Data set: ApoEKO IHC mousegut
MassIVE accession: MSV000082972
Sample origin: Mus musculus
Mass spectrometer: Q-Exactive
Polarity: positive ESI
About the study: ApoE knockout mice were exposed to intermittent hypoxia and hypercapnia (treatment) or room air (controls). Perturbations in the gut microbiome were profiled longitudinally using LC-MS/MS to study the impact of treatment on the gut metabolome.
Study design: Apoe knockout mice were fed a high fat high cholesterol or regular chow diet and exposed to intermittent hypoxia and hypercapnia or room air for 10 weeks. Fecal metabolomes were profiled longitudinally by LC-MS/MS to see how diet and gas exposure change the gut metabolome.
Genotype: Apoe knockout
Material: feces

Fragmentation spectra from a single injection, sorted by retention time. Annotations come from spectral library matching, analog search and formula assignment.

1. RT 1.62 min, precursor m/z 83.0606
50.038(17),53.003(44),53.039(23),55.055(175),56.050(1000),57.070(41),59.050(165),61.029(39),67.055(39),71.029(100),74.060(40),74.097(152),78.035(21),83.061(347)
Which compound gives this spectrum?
Ion C4H7N2+, likely [M+H]+ of C4H6N2; structure open.
Peak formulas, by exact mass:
56.050: C3H6N+
83.061: C4H7N2+ precursor
Candidates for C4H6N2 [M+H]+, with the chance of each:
31% Fomepizole, Cc1cn[nH]c1
6% 4-methylimidazole, Cc1cnc[nH]1
63% none of these

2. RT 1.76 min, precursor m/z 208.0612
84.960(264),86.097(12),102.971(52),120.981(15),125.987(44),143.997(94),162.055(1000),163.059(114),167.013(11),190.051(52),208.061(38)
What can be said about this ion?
Ion C10H10NO4+, likely [M+H]+ of C10H9NO4; structure open.
Peak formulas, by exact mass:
162.055: C9H8NO2+
190.051: C10H8NO3+
208.061: C10H10NO4+ precursor

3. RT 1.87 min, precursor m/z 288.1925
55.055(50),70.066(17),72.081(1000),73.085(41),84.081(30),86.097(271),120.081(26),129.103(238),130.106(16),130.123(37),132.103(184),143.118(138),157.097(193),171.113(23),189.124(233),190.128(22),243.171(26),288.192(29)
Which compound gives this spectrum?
Ion C13H26N3O4+, likely [M+H]+ of C13H25N3O4; structure open. Class: Polypeptides.
Peak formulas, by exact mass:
55.055: C4H7+
72.081: C4H10N+
86.097: C5H12N+
129.103: C6H13N2O+
132.103: C6H14NO2+
143.118: C7H15N2O+
157.097: C7H13N2O2+
189.124: C8H17N2O3+
288.192: C13H26N3O4+ precursor
Candidates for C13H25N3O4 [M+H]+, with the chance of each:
36% Val-Gly-Ile, CCC(C)C(NC(=O)CNC(=O)C(N)C(C)C)C(=O)O
9% Val-Gly-Leu, CC(C)CC(NC(=O)CNC(=O)C(N)C(C)C)C(=O)O
55% none of these

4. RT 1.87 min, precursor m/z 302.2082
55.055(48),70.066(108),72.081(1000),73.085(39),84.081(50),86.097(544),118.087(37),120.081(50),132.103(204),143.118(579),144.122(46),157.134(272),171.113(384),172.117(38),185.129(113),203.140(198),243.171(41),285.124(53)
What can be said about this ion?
Ion C14H28N3O4+, likely [M+H]+ of C14H27N3O4; structure open.
Peak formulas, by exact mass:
55.055: C4H7+
70.066: C4H8N+
72.081: C4H10N+
84.081: C5H10N+
86.097: C5H12N+
120.081: C8H10N+
132.103: C6H14NO2+
143.118: C7H15N2O+
157.134: C8H17N2O+
171.113: C8H15N2O2+
185.129: C9H17N2O2+
203.140: C9H19N2O3+
243.171: C12H23N2O3+
Candidates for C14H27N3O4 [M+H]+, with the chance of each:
17% Ala-Val-Ile, CCC(C)C(NC(=O)C(NC(=O)C(C)N)C(C)C)C(=O)O
12% Ala-Val-Leu, CC(C)CC(NC(=O)C(NC(=O)C(C)N)C(C)C)C(=O)O
71% none of these

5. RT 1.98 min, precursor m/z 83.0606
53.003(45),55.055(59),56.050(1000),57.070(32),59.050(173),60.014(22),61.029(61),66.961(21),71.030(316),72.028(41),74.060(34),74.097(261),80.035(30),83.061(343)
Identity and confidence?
Ion C4H7N2+, likely [M+H]+ of C4H6N2; structure open.
Peak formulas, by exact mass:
56.050: C3H6N+
83.061: C4H7N2+ precursor
Candidates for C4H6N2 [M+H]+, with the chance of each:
31% Fomepizole, Cc1cn[nH]c1
6% 4-methylimidazole, Cc1cnc[nH]1
63% none of these

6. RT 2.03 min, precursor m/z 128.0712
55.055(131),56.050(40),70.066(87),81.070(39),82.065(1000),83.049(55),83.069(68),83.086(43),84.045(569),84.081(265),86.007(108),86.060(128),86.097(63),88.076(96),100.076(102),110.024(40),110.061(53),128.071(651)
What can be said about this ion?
The ion is C6H10NO2+.
Peak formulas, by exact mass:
55.055: C4H7+
56.050: C3H6N+
70.066: C4H8N+
82.065: C5H8N+
83.049: C5H7O+
84.045: C4H6NO+
84.081: C5H10N+
86.060: C4H8NO+
100.076: C5H10NO+
110.061: C6H8NO+
128.071: C6H10NO2+ precursor

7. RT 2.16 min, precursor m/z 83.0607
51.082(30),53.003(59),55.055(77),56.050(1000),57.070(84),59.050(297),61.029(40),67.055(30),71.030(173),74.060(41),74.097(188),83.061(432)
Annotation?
Ion C4H7N2+, likely [M+H]+ of C4H6N2; structure open.
Peak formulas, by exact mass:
56.050: C3H6N+
83.061: C4H7N2+ precursor
Candidates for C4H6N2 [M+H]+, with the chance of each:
31% Fomepizole, Cc1cn[nH]c1
6% 4-methylimidazole, Cc1cnc[nH]1
63% none of these

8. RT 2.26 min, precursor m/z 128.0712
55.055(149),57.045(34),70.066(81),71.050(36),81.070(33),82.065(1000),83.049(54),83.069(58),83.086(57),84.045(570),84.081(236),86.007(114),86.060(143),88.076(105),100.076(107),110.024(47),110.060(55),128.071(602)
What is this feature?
Ion C6H10NO2+, likely [M+H]+ of C6H9NO2; structure open.
Peak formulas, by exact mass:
55.055: C4H7+
70.066: C4H8N+
82.065: C5H8N+
83.049: C5H7O+
84.045: C4H6NO+
84.081: C5H10N+
86.060: C4H8NO+
100.076: C5H10NO+
110.060: C6H8NO+
128.071: C6H10NO2+ precursor
Candidates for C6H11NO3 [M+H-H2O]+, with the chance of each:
10% Allysine, NC(CCCC=O)C(=O)O
5% 5-oxo-norleucine, CC(=O)CCC(N)C(=O)O
85% none of these

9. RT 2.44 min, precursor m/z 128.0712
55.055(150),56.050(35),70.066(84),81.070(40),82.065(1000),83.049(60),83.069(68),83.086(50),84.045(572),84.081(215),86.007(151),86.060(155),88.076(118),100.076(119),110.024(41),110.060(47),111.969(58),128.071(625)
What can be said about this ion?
The ion is C6H10NO2+.
Peak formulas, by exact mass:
55.055: C4H7+
70.066: C4H8N+
82.065: C5H8N+
83.049: C5H7O+
84.045: C4H6NO+
84.081: C5H10N+
86.060: C4H8NO+
100.076: C5H10NO+
110.060: C6H8NO+
128.071: C6H10NO2+ precursor
Candidates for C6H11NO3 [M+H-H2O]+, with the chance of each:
7% Allysine, NC(CCCC=O)C(=O)O
4% 5-oxo-norleucine, CC(=O)CCC(N)C(=O)O
4% 4-amino-5-oxohexanoic acid, CC(=O)C(N)CCC(=O)O
85% none of these

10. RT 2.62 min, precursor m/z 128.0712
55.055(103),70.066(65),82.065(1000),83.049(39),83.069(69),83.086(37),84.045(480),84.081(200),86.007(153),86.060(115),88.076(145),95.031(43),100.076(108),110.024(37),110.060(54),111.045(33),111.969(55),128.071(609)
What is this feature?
The ion is C6H10NO2+. Class: Carboxylic acids and derivatives.
Peak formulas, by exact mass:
55.055: C4H7+
70.066: C4H8N+
82.065: C5H8N+
84.045: C4H6NO+
84.081: C5H10N+
86.060: C4H8NO+
100.076: C5H10NO+
110.060: C6H8NO+
128.071: C6H10NO2+ precursor
Candidates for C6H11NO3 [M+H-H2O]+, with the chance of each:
7% Allysine, NC(CCCC=O)C(=O)O
4% 5-oxo-norleucine, CC(=O)CCC(N)C(=O)O
4% 4-amino-5-oxohexanoic acid, CC(=O)C(N)CCC(=O)O
85% none of these

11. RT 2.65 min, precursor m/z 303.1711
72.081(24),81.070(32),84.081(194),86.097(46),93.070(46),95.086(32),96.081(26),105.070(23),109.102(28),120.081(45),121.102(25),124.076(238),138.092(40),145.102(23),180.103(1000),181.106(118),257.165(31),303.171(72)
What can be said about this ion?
Best ion formula, uncertain: C17H23N2O3+.
Peak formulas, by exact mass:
84.081: C5H10N+
86.097: C5H12N+
93.070: C7H9+
120.081: C8H10N+
124.076: C7H10NO+
180.103: C10H14NO2+
303.171: C17H23N2O3+ precursor

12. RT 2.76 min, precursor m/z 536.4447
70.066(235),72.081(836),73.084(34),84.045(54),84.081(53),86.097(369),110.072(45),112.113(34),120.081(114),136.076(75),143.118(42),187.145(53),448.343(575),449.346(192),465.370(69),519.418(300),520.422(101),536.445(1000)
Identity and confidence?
Ion C31H58N3O4+, likely [M+H]+ of C31H57N3O4; structure open.
Peak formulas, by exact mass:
70.066: C4H8N+
72.081: C4H10N+
84.045: C4H6NO+
84.081: C5H10N+
86.097: C5H12N+
110.072: C5H8N3+
112.113: C7H14N+
120.081: C8H10N+
136.076: C8H10NO+
143.118: C7H15N2O+
187.145: C9H19N2O2+
448.343: C27H46NO4+
465.370: C27H49N2O4+
519.418: C31H55N2O4+
536.445: C31H58N3O4+ precursor
Candidates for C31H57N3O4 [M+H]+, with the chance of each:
9% CC(CCC(=O)NCCCNCCCCN)C1CCC2C3C(O)C(O)C4CC(O)CCC4(C)C3CCC12C (in silico)
3% Spermidine-CA, CC(CCC(=O)NCCCNCCCCN)C1CCC2C3C(O)CC4CC(O)CCC4(C)C3CC(O)C12C (in silico)
88% none of these

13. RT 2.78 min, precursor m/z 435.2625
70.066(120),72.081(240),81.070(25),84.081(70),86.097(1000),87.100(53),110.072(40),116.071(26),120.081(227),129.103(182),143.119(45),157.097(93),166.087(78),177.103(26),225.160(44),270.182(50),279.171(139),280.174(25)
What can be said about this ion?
Ion C22H35N4O5+, likely [M+H]+ of C22H34N4O5; structure open. Class: Polypeptides.
Peak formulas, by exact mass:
70.066: C4H8N+
72.081: C4H10N+
84.081: C5H10N+
86.097: C5H12N+
110.072: C5H8N3+
120.081: C8H10N+
129.103: C6H13N2O+
143.119: C7H15N2O+
157.097: C7H13N2O2+
166.087: C9H12NO2+
225.160: C12H21N2O2+
270.182: C13H24N3O3+
279.171: C15H23N2O3+
Candidates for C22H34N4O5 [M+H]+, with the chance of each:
14% CC(C)CC(NC(=O)CNC(=O)C(N)C(C)C)C(=O)NC(Cc1ccccc1)C(=O)O (in silico)
86% none of these

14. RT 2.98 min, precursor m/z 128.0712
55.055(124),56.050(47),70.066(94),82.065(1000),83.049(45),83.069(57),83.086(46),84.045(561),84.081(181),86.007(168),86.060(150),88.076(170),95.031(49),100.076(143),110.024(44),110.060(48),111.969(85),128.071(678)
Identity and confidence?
The ion is C6H10NO2+.
Peak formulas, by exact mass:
55.055: C4H7+
56.050: C3H6N+
70.066: C4H8N+
82.065: C5H8N+
83.049: C5H7O+
84.045: C4H6NO+
84.081: C5H10N+
86.060: C4H8NO+
100.076: C5H10NO+
110.060: C6H8NO+
128.071: C6H10NO2+ precursor
Candidates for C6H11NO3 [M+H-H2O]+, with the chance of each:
7% Allysine, NC(CCCC=O)C(=O)O
4% 5-oxo-norleucine, CC(=O)CCC(N)C(=O)O
4% 4-amino-5-oxohexanoic acid, CC(=O)C(N)CCC(=O)O
85% none of these

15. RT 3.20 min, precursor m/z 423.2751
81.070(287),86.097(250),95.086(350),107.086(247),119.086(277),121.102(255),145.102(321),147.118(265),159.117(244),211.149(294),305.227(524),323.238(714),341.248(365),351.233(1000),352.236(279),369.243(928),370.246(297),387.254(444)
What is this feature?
Level 4: C24H39O6+.
Peak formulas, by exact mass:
81.070: C6H9+
95.086: C7H11+
107.086: C8H11+
119.086: C9H11+
121.102: C9H13+
145.102: C11H13+
147.118: C11H15+
159.117: C12H15+
211.149: C16H19+
305.227: C23H29+
323.238: C23H31O+
341.248: C23H33O2+
351.233: C24H31O2+
369.243: C24H33O3+
387.254: C24H35O4+

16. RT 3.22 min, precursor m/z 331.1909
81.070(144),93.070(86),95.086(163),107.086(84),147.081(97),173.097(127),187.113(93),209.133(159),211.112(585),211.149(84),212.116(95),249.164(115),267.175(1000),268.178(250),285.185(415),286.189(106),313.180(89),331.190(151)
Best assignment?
The ion is C20H27O4+. Class: Prenol lipids.
Peak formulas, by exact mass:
81.070: C6H9+
93.070: C7H9+
95.086: C7H11+
107.086: C8H11+
147.081: C10H11O+
173.097: C12H13O+
187.113: C13H15O+
209.133: C16H17+
211.112: C15H15O+
211.149: C16H19+
249.164: C19H21+
267.175: C19H23O+
285.185: C19H25O2+
313.180: C20H25O3+
331.190: C20H27O4+ precursor

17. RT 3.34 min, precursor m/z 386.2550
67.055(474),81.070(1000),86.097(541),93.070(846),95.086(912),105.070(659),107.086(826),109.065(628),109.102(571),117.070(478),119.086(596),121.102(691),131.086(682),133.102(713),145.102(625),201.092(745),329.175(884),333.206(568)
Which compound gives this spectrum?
The ion is C20H36NO6+.
Peak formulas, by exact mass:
67.055: C5H7+
81.070: C6H9+
93.070: C7H9+
95.086: C7H11+
105.070: C8H9+
107.086: C8H11+
109.065: C7H9O+
109.102: C8H13+
117.070: C9H9+
119.086: C9H11+
121.102: C9H13+
131.086: C10H11+
133.102: C10H13+
145.102: C11H13+
201.092: C13H13O2+

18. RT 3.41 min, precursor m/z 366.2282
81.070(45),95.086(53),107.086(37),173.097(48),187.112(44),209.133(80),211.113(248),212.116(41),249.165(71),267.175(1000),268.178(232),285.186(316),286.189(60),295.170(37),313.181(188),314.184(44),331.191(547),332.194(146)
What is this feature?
Ion C20H32NO5+, likely [M+NH4]+ of C20H28O5; structure open. Class: Prenol lipids.
Peak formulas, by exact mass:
81.070: C6H9+
95.086: C7H11+
173.097: C12H13O+
187.112: C13H15O+
249.165: C19H21+
267.175: C19H23O+
285.186: C19H25O2+
313.181: C20H25O3+
331.191: C20H27O4+

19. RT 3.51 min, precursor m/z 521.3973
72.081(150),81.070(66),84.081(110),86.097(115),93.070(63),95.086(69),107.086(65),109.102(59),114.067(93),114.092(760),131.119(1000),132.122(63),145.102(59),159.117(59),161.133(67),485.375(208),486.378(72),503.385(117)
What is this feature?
Ion C30H53N2O5+, likely [M+H]+ of C30H52N2O5; structure open. Class: Steroids and steroid derivatives.
Peak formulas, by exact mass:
72.081: C4H10N+
81.070: C6H9+
84.081: C5H10N+
86.097: C5H12N+
93.070: C7H9+
95.086: C7H11+
107.086: C8H11+
109.102: C8H13+
114.092: C6H12NO+
131.119: C6H15N2O+
145.102: C11H13+
159.117: C12H15+
161.133: C12H17+
485.375: C30H49N2O3+
503.385: C30H51N2O4+

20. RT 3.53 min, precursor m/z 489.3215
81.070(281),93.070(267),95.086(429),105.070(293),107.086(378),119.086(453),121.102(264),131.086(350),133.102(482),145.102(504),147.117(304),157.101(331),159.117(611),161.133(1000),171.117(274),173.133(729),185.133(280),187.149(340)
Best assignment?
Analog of Bridgesigenin A (CC1(CO)CC2C3=CCC4C5(C)CCC(O)C(C)(C)C5CCC4(C)C3(C)C3CC2(CC1O)C(=O)O3); mass difference +1.9793, +O -CH2. (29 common, 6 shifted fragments) Likely C29H44O6, observed as [M+H]+. The formula is firmer than the structure.
Peak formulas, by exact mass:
105.070: C8H9+
107.086: C8H11+
119.086: C9H11+
121.102: C9H13+
131.086: C10H11+
133.102: C10H13+
145.102: C11H13+
147.117: C11H15+
157.101: C12H13+
159.117: C12H15+
161.133: C12H17+
171.117: C13H15+
173.133: C13H17+
185.133: C14H17+
187.149: C14H19+

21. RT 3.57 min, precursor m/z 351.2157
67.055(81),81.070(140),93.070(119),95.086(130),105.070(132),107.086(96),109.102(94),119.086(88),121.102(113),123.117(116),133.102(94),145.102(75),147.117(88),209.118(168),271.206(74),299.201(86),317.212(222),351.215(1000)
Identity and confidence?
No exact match. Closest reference: FA 18:2;O3 ([M+H-2H2O]+ 293.2111), shifted by +58.0055 (+C2H2O2). (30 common, 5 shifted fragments) That gives C20H31O5+. The link is tentative.
Peak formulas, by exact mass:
67.055: C5H7+
81.070: C6H9+
93.070: C7H9+
95.086: C7H11+
105.070: C8H9+
107.086: C8H11+
109.102: C8H13+
119.086: C9H11+
121.102: C9H13+
123.117: C9H15+
133.102: C10H13+
145.102: C11H13+
147.117: C11H15+
209.118: C12H17O3+
351.215: C20H31O5+ precursor

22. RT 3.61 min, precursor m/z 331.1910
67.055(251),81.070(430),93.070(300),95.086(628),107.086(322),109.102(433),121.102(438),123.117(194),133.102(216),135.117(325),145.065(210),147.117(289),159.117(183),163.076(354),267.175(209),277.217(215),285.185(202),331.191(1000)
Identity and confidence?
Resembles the [M+H]+ spectrum of 7-ethenyl-1,4a,7-trimethyl-6-oxo-2,3,4,8,8a,9,10,10a-octahydrophenanthrene-1-carboxylic acid (C=CC1(C)CC2CCC3C(C)(C(=O)O)CCCC3(C)C2=CC1=O, m/z 317.2111); the precursor differs by +O -H2. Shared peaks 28, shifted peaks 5. So [M+H]+ of C20H26O4. Treat the relationship as a lead only.
Peak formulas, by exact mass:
67.055: C5H7+
81.070: C6H9+
93.070: C7H9+
95.086: C7H11+
107.086: C8H11+
109.102: C8H13+
121.102: C9H13+
123.117: C9H15+
133.102: C10H13+
135.117: C10H15+
145.065: C10H9O+
147.117: C11H15+
159.117: C12H15+
163.076: C10H11O2+
267.175: C19H23O+
285.185: C19H25O2+
331.191: C20H27O4+ precursor

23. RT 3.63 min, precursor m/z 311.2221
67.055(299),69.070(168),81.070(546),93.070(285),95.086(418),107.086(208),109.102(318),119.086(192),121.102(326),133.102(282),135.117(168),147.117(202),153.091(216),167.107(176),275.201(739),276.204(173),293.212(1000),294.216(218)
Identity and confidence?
The ion is C18H31O4+. Class: Fatty Acyls.
Peak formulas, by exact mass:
67.055: C5H7+
69.070: C5H9+
81.070: C6H9+
93.070: C7H9+
95.086: C7H11+
107.086: C8H11+
109.102: C8H13+
119.086: C9H11+
121.102: C9H13+
133.102: C10H13+
135.117: C10H15+
147.117: C11H15+
153.091: C9H13O2+
167.107: C10H15O2+
275.201: C18H27O2+
293.212: C18H29O3+

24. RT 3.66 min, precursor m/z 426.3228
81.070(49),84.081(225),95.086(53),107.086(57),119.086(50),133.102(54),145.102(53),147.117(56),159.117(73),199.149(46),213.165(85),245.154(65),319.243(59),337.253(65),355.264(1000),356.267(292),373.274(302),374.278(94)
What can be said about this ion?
The ion is C24H44NO5+. Class: Steroids and steroid derivatives.
Peak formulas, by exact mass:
81.070: C6H9+
95.086: C7H11+
107.086: C8H11+
119.086: C9H11+
133.102: C10H13+
145.102: C11H13+
147.117: C11H15+
159.117: C12H15+
199.149: C15H19+
213.165: C16H21+
337.253: C24H33O+
355.264: C24H35O2+
373.274: C24H37O3+

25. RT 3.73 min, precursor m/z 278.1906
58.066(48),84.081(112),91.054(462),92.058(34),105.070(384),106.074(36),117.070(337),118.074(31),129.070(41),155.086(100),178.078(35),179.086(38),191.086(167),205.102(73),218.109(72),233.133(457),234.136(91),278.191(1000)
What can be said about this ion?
Amitriptyline, C20H23N, [M+H]+, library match (level 2). SMILES CN(C)CCC=C1c2ccccc2CCc2ccccc21. Belongs to Benzenoids / Dibenzocycloheptenes.
Peak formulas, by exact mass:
58.066: C3H8N+ dimethyliminium
84.081: C5H10N+
91.054: C7H7+ benzyl/tropylium
105.070: C8H9+
117.070: C9H9+
129.070: C10H9+
155.086: C12H11+
179.086: C14H11+
191.086: C15H11+
205.102: C16H13+ from *C=C1c2ccccc2CCc2ccccc21
218.109: C17H14+•
233.133: C18H17+
278.191: C20H24N+ precursor

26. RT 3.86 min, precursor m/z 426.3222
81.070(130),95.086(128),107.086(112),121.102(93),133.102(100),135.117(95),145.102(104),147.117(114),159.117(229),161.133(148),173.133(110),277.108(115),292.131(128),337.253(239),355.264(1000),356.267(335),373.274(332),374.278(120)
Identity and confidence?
cholic acid, CC(CCC(=O)O)C1CCC2C3C(O)CC4CC(O)CCC4(C)C3CC(O)C12C or a close isomer (C24H40O5, [M+NH4]+). Class: Steroids and steroid derivatives.
Peak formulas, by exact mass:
81.070: C6H9+
95.086: C7H11+
107.086: C8H11+
121.102: C9H13+
133.102: C10H13+
135.117: C10H15+
145.102: C11H13+
147.117: C11H15+
159.117: C12H15+
161.133: C12H17+
173.133: C13H17+
337.253: C24H33O+
355.264: C24H35O2+
373.274: C24H37O3+
Candidates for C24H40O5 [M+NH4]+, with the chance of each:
44% cholic acid, CC(CCC(=O)O)C1CCC2C3C(O)CC4CC(O)CCC4(C)C3CC(O)C12C
10% Muricholic acid, CC(CCC(=O)O)C1CCC2C3C(O)C(O)C4CC(O)CCC4(C)C3CCC12C
7% CC(CCC(=O)O)C1C(O)CC2C3C(O)CC4CCCCC4(C)C3CC(O)C21C
5% CC(CCC(=O)O)C1CC(O)C2C3CCC4CC(O)CCC4(C)C3C(O)CC12C
4% 1,3,12-Trihydroxycholan-24-oic acid, CC(CCC(=O)O)C1CCC2C3CCC4CC(O)CC(O)C4(C)C3CC(O)C12C
30% none of these

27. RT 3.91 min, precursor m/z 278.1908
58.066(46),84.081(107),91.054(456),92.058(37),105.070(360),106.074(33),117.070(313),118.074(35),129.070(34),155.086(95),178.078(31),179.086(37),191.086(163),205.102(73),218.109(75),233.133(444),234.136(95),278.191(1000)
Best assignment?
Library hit: Amitriptyline; C20H23N; [M+H]+; c12ccccc1C(=CCCN(C)C)c1ccccc1CC2. Compound class: Dibenzocycloheptenes.
Peak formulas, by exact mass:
58.066: C3H8N+ dimethyliminium
84.081: C5H10N+
91.054: C7H7+ benzyl/tropylium
105.070: C8H9+
117.070: C9H9+
129.070: C10H9+
155.086: C12H11+
179.086: C14H11+
191.086: C15H11+
205.102: C16H13+ from *C=C1c2ccccc2CCc2ccccc21
218.109: C17H14+•
233.133: C18H17+
278.191: C20H24N+ precursor

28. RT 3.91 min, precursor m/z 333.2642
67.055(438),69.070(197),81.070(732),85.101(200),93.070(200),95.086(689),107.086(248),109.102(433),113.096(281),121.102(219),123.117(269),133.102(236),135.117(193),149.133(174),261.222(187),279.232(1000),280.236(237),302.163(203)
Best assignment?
Ion C18H37O5+, likely [M+H]+ of C18H36O5; structure open. Class: Fatty Acyls.
Peak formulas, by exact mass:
67.055: C5H7+
69.070: C5H9+
81.070: C6H9+
85.101: C6H13+
93.070: C7H9+
95.086: C7H11+
107.086: C8H11+
109.102: C8H13+
113.096: C7H13O+
121.102: C9H13+
123.117: C9H15+
133.102: C10H13+
135.117: C10H15+
149.133: C11H17+
261.222: C18H29O+
279.232: C18H31O2+
Candidates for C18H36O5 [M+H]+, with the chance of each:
5% CCCCCC(O)C(O)CC(O)CCCCCCCCC(=O)O (in silico)
4% 9,10,13-trihydroxystearic acid, CCCCCC(O)CCC(O)C(O)CCCCCCCC(=O)O
3% 9,12,13-trihydroxyoctadecanoic acid, CCCCCC(O)C(O)CCC(O)CCCCCCCC(=O)O (in silico)
88% none of these

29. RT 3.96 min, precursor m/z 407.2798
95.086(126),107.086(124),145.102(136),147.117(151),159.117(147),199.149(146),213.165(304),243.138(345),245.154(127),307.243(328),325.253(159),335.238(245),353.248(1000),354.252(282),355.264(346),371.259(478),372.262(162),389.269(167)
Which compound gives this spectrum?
Putatively 3-alpha-7-beta-12-keto (C24H38O5, [M+H]+): CC(CCC(=O)O)C1CCC2C3C(O)CC4CC(O)CCC4(C)C3CC(=O)C12C. (Steroids and steroid derivatives).
Peak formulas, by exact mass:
95.086: C7H11+
107.086: C8H11+
145.102: C11H13+
147.117: C11H15+
159.117: C12H15+
199.149: C15H19+
213.165: C16H21+
245.154: C16H21O2+
307.243: C23H31+
325.253: C23H33O+
335.238: C24H31O+
353.248: C24H33O2+
371.259: C24H35O3+
389.269: C24H37O4+
